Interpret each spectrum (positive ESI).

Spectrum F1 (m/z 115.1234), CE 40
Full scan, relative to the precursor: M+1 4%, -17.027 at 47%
strong (>30%): 72.0807 [C4H10N+ (loss of C2H5N)] 74.9379
medium (5-30%): 60.0411 69.0700 [C5H9+ (loss of CH6N2)] 78.9211
Result: Composition C6H15N2+; not identified further. (p = 0.99). Elutes at 17.4 min.
Ranked candidates for C6H14N2 [M+H]+: 1,4-Dimethylpiperazine, CN1CCN(C)CC1: 0.08; 1-ethylpiperazine, CCN1CCNCC1: 0.05; 1,2-diethyl-3-methyldiaziridine, CCN1C(C)N1CC: 0.03; other: 0.84

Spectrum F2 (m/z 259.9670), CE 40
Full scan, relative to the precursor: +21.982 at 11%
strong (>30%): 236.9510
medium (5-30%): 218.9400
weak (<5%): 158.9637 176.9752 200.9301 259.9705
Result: Not annotated. Elutes at 17.5 min.

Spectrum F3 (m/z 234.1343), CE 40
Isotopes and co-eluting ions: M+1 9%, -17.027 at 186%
strong (>30%): 111.0444 [C6H7O2+] 155.0707 [C8H11O3+ (loss of C2H9NO2)] 173.0815 [C8H13O4+ (loss of C2H7NO)] 217.1077 [C10H17O5+ (loss of NH3)]
medium (5-30%): 55.0547 [C4H7+] 83.0492 [C5H7O+] 101.0598 [C5H9O2+] 112.0735 144.9934
weak (<5%): 89.0598 [C4H9O2+] 91.9205 178.1232 199.0955 201.0876 218.1556 229.0639
Result: Composition C10H20NO5+; not identified further. (p = 1.00). Elutes at 17.6 min.

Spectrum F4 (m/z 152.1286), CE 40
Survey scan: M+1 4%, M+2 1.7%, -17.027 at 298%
strong (>30%): 73.0650 [C4H9O+ (loss of C2H9NO2)] 89.0599 [C4H9O2+ (loss of C2H9NO)] 135.1023 [C6H15O3+ (loss of NH3)]
medium (5-30%): 59.0496 [C3H7O+ (loss of C3H11NO2)] 117.0914 [C6H13O2+ (loss of H2O + NH3)] 124.0761 134.0602
weak (<5%): 67.0550 [C5H7+ (loss of CH11NO3)]
Result: C6H18NO3+; most likely C6H14O3 as [M+NH4]+. No structure assigned. (p = 0.97). Elutes at 17.5 min.
Ranked candidates for C6H14O3 [M+NH4]+: 2-(2-Ethoxyethoxy)ethanol, CCOCCOCCO: 0.60; other: 0.40

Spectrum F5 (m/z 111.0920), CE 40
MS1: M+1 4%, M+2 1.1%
strong (>30%): 111.0920 [C6H11N2+ (precursor)]
medium (5-30%): 70.0654 [C4H8N+ (loss of C2H3N)]
weak (<5%): 69.0700 [C5H9+ (loss of CH2N2)] 83.0606 [C4H7N2+ (loss of C2H4)] 96.0688
Result: Composition C6H11N2+; not identified further. (p = 0.99). Elutes at 17.5 min.

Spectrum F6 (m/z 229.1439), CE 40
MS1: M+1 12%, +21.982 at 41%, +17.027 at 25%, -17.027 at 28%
strong (>30%): 99.0079 [C4H3O3+]
medium (5-30%): 57.0703 [C4H9+] 117.0185 [C4H5O4+] 122.8322 145.1558
Result: C12H21O4+; most likely C12H20O4 as [M+H]+. No structure assigned. (p = 0.99). Elutes at 17.4 min.
Ranked candidates for C12H20O4 [M+H]+: bis(2-methylpropyl) (E)-but-2-enedioate, CC(C)COC(=O)C=CC(=O)OCC(C)C: 0.30; Dibutyl maleate, CCCCOC(=O)C=CC(=O)OCCCC: 0.29; bis(2-methylpropyl) 2-methylidenepropanedioate, C=C(C(=O)OCC(C)C)C(=O)OCC(C)C: 0.05; other: 0.36

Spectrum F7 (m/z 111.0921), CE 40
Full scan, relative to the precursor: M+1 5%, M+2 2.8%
strong (>30%): 111.0920 [C6H11N2+ (precursor)]
medium (5-30%): 70.0654 [C4H8N+ (loss of C2H3N)]
weak (<5%): 69.0700 [C5H9+ (loss of CH2N2)] 83.0604 [C4H7N2+ (loss of C2H4)]
Result: Composition C6H11N2+; not identified further. (p = 0.99). Elutes at 17.3 min.

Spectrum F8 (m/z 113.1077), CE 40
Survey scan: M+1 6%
strong (>30%): 70.0653 [C4H8N+ (loss of C2H5N)] 96.0810 [C6H10N+ (loss of NH3)] 113.1076 [C6H13N2+ (precursor)]
medium (5-30%): 58.0654 [C3H8N+ (loss of C3H5N)] 72.0811 [C4H10N+ (loss of C2H3N)]
Result: C6H13N2+; most likely C6H12N2 as [M+H]+. No structure assigned. (p = 0.96). Elutes at 17.5 min.

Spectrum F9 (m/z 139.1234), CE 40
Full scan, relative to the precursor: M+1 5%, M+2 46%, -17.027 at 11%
strong (>30%): 139.1234 [C8H15N2+ (precursor)]
medium (5-30%): 98.0967 [C6H12N+ (loss of C2H3N)] 111.0919 [C6H11N2+ (loss of C2H4)]
weak (<5%): 70.0653 [C4H8N+ (loss of C4H7N)]
Result: Composition C8H15N2+; not identified further. (p = 1.00). Elutes at 17.6 min.

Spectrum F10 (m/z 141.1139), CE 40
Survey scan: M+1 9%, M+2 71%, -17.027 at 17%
strong (>30%): 85.0761 [C4H9N2+ (loss of C2H4N2)] 98.0722 [C4H8N3+ (loss of C2H5N)] 112.0872 [C5H10N3+ (loss of CH3N)] 141.1139 [C6H13N4+ (precursor)]
medium (5-30%): 60.0806 [C3H10N+ (loss of C3H3N3)] 67.9485
Result: C6H13N4+; most likely C6H12N4 as [M+H]+. No structure assigned. (p = 0.91). Elutes at 17.3 min.
Ranked candidates for C6H12N4 [M+H]+: 1,3,5,7-tetrazatricyclo[5.1.1.13,5]decane, C1N2CN1CN1CN(C1)C2: 0.43; Methenamine, C1N2CN3CN1CN(C2)C3: 0.37; 1,3,5-triazatricyclo[3.3.1.03,7]nonan-7-amine, NC12CN3CN(CN1C3)C2: 0.06; other: 0.14

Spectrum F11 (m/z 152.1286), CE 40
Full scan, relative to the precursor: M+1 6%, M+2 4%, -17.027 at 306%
strong (>30%): 73.0650 [C4H9O+ (loss of C2H9NO2)] 89.0600 [C4H9O2+ (loss of C2H9NO)]
medium (5-30%): 59.0496 [C3H7O+ (loss of C3H11NO2)] 95.1105 117.0909 [C6H13O2+ (loss of H2O + NH3)] 135.1023 [C6H15O3+ (loss of NH3)]
weak (<5%): 54.0491 68.9585 76.9654
Result: C6H18NO3+; most likely C6H14O3 as [M+NH4]+. No structure assigned. (p = 0.97). Elutes at 17.3 min.
Ranked candidates for C6H14O3 [M+NH4]+: 2-(2-Ethoxyethoxy)ethanol, CCOCCOCCO: 0.60; other: 0.40

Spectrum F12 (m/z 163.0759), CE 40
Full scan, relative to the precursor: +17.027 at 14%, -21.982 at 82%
strong (>30%): 105.0338 [C7H5O+ (loss of C3H6O)] 163.0759 [C10H11O2+ (precursor)]
medium (5-30%): 80.9315 89.0598 100.0247 117.0699 [C9H9+ (loss of CH2O2)] 121.9576 133.0282 [C8H5O2+ (loss of C2H6)] 145.0652 [C10H9O+ (loss of H2O)]
weak (<5%): 77.0389 [C6H5+ (loss of C4H6O2)] 105.0705 [C8H9+ (loss of C2H2O2)] 107.0853 [C8H11+ (loss of C2O2)]
Result: Composition C10H11O2+; not identified further. (p = 1.00). Elutes at 17.5 min.

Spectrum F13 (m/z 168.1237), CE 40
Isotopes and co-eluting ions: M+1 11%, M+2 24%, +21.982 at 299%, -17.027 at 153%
strong (>30%): 89.0601 [C4H9O2+ (loss of C2H9NO2)] 98.0604 123.0114 151.0970 [C6H15O4+ (loss of NH3)]
medium (5-30%): 71.0857 [C5H11+ (loss of CH7NO4)] 73.8849 84.9262 120.1592
Result: Composition C6H18NO4+; not identified further. (p = 1.00). Elutes at 17.5 min.

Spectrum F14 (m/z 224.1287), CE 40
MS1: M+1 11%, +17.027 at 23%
strong (>30%): 93.0702 [C7H9+] 165.0551 [C9H9O3+ (loss of C3H9N)] 224.1287 [C12H18NO3+ (precursor)]
medium (5-30%): 58.0655 [C3H8N+] 79.0545 [C6H7+] 91.0545 [C7H7+] 121.0652 [C8H9O+]
weak (<5%): 53.0389 56.0329 60.0811 [C3H10N+] 77.0388 [C6H5+] 95.0491 [C6H7O+] 103.0544 [C8H7+] 105.0447 119.0496 [C8H7O+] 149.0235 150.0271 178.0587
Result: Composition C12H18NO3+; not identified further. (p = 1.00). Elutes at 17.5 min.
Ranked candidates for C12H18NO3 [M]+: tyrosine betaine, C[N+](C)(C)C(Cc1ccc(O)cc1)C(=O)O: 0.10; C[N+](C)(C)CC(OC(=O)O)c1ccccc1 (in silico): 0.05; other: 0.85

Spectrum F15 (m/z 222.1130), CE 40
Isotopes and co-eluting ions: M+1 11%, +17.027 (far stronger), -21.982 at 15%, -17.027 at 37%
strong (>30%): 58.0655 [C3H8N+] 119.0495 [C8H7O+] 163.0392 [C9H7O3+ (loss of C3H9N)] 222.1130 [C12H16NO3+ (precursor)]
medium (5-30%): 68.9383 91.0545 [C7H7+] 107.0492 [C7H7O+] 135.0441 [C8H7O2+ (loss of C4H9NO)] 149.0234 [C8H5O3+ (loss of C4H11N)] 161.8461 178.1228 [C11H16NO+ (loss of CO2)]
Result: C12H16NO3+; most likely C12H16NO3 as [M]+. No structure assigned. (p = 0.76). Elutes at 17.6 min.
Ranked candidates for C12H16NO3 [M]+: C[N+](C)(C)CC(=O)c1ccc(C(=O)O)cc1 (in silico): 0.20; other: 0.80

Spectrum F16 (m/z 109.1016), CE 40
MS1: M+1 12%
strong (>30%): 67.0546 [C5H7+ (loss of C3H6)] 81.0700 [C6H9+ (loss of C2H4)] 109.1016 [C8H13+ (precursor)]
medium (5-30%): 67.0328 83.9581
Result: Composition C8H13+; not identified further. (p = 1.00). Elutes at 17.6 min.
Ranked candidates for C8H14O [M+H-H2O]+: Cyclooctanone, O=C1CCCCCCC1: 0.06; other: 0.94

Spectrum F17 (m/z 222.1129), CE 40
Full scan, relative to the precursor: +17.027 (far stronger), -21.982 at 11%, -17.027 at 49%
strong (>30%): 91.0548 [C7H7+] 119.0495 [C8H7O+] 135.0447 [C8H7O2+ (loss of C4H9NO)] 149.0239 [C8H5O3+ (loss of C4H11N)] 222.1127 [C12H16NO3+ (precursor)]
medium (5-30%): 58.0656 [C3H8N+] 107.0492 [C7H7O+] 118.0418 [C8H6O+•] 163.0397 [C9H7O3+ (loss of C3H9N)] 178.1238 [C11H16NO+ (loss of CO2)] 203.9284
Result: Composition C12H16NO3+; not identified further. (p = 1.00). Elutes at 17.4 min.

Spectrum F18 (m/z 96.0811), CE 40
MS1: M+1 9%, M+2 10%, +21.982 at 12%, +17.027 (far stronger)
strong (>30%): 96.0811 [C6H10N+ (precursor)]
medium (5-30%): 79.0544 [C6H7+ (loss of NH3)] 81.0574
Result: C6H10N+; most likely C6H9N as [M+H]+. No structure assigned. (p = 0.91). Elutes at 17.4 min.
Ranked candidates for C6H9N [M+H]+: 2,5-Dimethyl-1H-pyrrole, Cc1ccc(C)[nH]1: 0.37; 2,4-dimethyl-1H-pyrrole, Cc1c[nH]c(C)c1: 0.07; other: 0.56

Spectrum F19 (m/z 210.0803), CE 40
strong (>30%): 210.0800 [C7H16NO4S+ (precursor)]
medium (5-30%): 70.0653 [C4H8N+] 88.0760 [C4H10NO+] 106.0867 [C4H12NO2+] 123.0110 [C3H7O3S+ (loss of C4H9NO)] 192.1028
weak (<5%): 105.0333 [C7H5O+] 139.1231
Result: Composition C7H16NO4S+; not identified further. (p = 0.97). Elutes at 17.5 min.
Ranked candidates: 3-[bis(2-hydroxyethyl)amino]propane-1-sulfonic acid, O=S(=O)(O)CCCN(CCO)CCO as [M+H-H2O]+: 0.19; 3[N-Morpholino]propane sulfonic acid, O=S(=O)(O)CCCN1CCOCC1 as [M+H]+: 0.04; other: 0.77

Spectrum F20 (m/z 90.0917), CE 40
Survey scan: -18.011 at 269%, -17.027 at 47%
strong (>30%): 72.0811 [C4H10N+ (loss of H2O)] 90.0915 [C4H12NO+ (precursor)]
medium (5-30%): 50.9929 65.9034 72.0853
Result: C4H12NO+; most likely C4H11NO as [M+H]+. No structure assigned. (p = 0.95). Elutes at 17.3 min.
Ranked candidates for C4H11NO [M+H]+: Dimethylethanolamine, CN(C)CCO: 0.21; 2-(ethylamino)ethanol, CCNCCO: 0.04; N-methylpropan-1-amine oxide, CCC[NH+](C)[O-]: 0.03; other: 0.72

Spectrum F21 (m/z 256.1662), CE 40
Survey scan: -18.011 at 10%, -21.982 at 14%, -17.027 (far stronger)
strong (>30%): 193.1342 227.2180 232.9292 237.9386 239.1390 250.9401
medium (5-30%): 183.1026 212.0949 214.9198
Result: Not annotated. Elutes at 17.4 min.

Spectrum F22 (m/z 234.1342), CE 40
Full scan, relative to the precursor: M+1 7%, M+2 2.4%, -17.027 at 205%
strong (>30%): 111.0443 [C6H7O2+] 144.9934 155.0707 [C8H11O3+ (loss of C2H9NO2)] 173.0814 [C8H13O4+ (loss of C2H7NO)] 217.1075 [C10H17O5+ (loss of NH3)]
medium (5-30%): 55.0546 [C4H7+] 83.0493 [C5H7O+] 112.0736 178.1232 199.0979 [C10H15O4+ (loss of H2O + NH3)]
weak (<5%): 57.0704 89.0603 [C4H9O2+] 101.0600 [C5H9O2+] 101.9893 127.0751 129.0545 [C6H9O3+] 192.8832
Result: Composition C10H20NO5+; not identified further. (p = 1.00). Elutes at 17.4 min.

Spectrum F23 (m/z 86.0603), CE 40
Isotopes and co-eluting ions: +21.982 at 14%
strong (>30%): 86.0603 [C4H8NO+ (precursor)]
medium (5-30%): 58.0655 [C3H8N+ (loss of CO)]
weak (<5%): 69.0340 [C4H5O+ (loss of NH3)] 69.0575
Result: C4H8NO+; most likely C4H7NO as [M+H]+. No structure assigned. (p = 0.93). Elutes at 17.4 min.
Ranked candidates for C4H7NO [M+H]+: 2-Pyrrolidinone, OC1=NCCC1: 0.14; other: 0.86

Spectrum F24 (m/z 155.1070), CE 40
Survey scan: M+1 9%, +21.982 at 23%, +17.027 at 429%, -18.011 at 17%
strong (>30%): 67.0545 [C5H7+ (loss of C4H8O2)] 109.1015 [C8H13+ (loss of CH2O2)]
medium (5-30%): 55.0547 [C4H7+] 69.0700 [C5H9+ (loss of C4H6O2)] 71.0494 [C4H7O+ (loss of C5H8O)] 81.0699 [C6H9+ (loss of C3H6O2)] 83.0493 [C5H7O+ (loss of C4H8O)] 83.0856 [C6H11+ (loss of C3H4O2)] 85.0650 [C5H9O+ (loss of C4H6O)] 95.0856 [C7H11+ (loss of C2H4O2)] 99.0441 [C5H7O2+ (loss of C4H8)] 110.0718 111.0440 [C6H7O2+ (loss of C3H8)] 113.0598 [C6H9O2+ (loss of C3H6)] 127.0753 [C7H11O2+ (loss of C2H4)] 137.0592 137.0968 [C9H13O+ (loss of H2O)] 155.1062 [C9H15O2+ (precursor)]
Result: Composition C9H15O2+; not identified further. (p = 1.00). Elutes at 17.4 min.

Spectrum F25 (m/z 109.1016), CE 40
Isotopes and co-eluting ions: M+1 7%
strong (>30%): 67.0545 [C5H7+ (loss of C3H6)] 81.0701 [C6H9+ (loss of C2H4)] 109.1014 [C8H13+ (precursor)]
medium (5-30%): 71.0984
Result: Composition C8H13+; not identified further. (p = 0.95). Elutes at 17.4 min.

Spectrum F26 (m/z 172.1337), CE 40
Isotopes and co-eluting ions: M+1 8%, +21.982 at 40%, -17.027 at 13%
strong (>30%): 67.0545 [C5H7+] 109.1016 [C8H13+ (loss of CH5NO2)] 126.1114
medium (5-30%): 55.0546 [C4H7+] 81.0700 [C6H9+ (loss of C3H9NO2)] 83.0858 [C6H11+ (loss of C3H7NO2)] 95.0857 [C7H11+ (loss of C2H7NO2)] 119.0857 [C9H11+ (loss of 2 H2O + NH3)] 125.1077 126.0916 155.0710 155.1069 [C9H15O2+ (loss of NH3)]
weak (<5%): 59.0495 [C3H7O+] 71.0493 [C4H7O+] 93.0701 [C7H9+ (loss of C2H9NO2)] 111.0441 111.0806 [C7H11O+ (loss of C2H7NO)] 137.0962 [C9H13O+ (loss of H2O + NH3)]
Result: Composition C9H18NO2+; not identified further. (p = 1.00). Elutes at 17.5 min.

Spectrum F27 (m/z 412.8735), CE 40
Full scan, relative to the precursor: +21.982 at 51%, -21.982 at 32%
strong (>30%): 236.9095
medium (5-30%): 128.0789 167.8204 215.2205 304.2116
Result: Not annotated. Elutes at 17.3 min.

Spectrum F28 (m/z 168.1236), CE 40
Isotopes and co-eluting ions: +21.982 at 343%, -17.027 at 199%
strong (>30%): 89.0598 [C4H9O2+ (loss of C2H9NO2)] 98.0602 123.0110 151.0967 [C6H15O4+ (loss of NH3)]
medium (5-30%): 71.0855 [C5H11+ (loss of CH7NO4)] 84.0963 95.0603 145.8406
Result: Composition C6H18NO4+; not identified further. Likely class: Organooxygen compounds. (p = 1.00). Elutes at 17.3 min.

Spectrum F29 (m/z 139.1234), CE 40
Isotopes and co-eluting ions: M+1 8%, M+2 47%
strong (>30%): 139.1234 [C8H15N2+ (precursor)]
medium (5-30%): 98.0968 [C6H12N+ (loss of C2H3N)] 111.0920 [C6H11N2+ (loss of C2H4)]
weak (<5%): 70.0654 [C4H8N+ (loss of C4H7N)] 84.0812 [C5H10N+ (loss of C3H5N)] 122.8904
Result: Composition C8H15N2+; not identified further. (p = 1.00). Elutes at 17.4 min.

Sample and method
MS platform: Thermo Q Exactive HF-X Orbitrap
Sample: run type: pooled QC; method: positive ion data-dependent MS/MS; chromatography: HILIC; SeQuant ZIC- pHILIC (150 x 2.1mm,5um); material: Blood (serum)
Dataset: Aromatic Microbial Metabolite Hippuric Acid Potentiates Pro-Inflammatory Responses in Macrophages through TLR-MyD88 Signaling and Lipid Remodeling - Non-targeted metabolomics of C57BL/6 mice infected with Escherichia coli
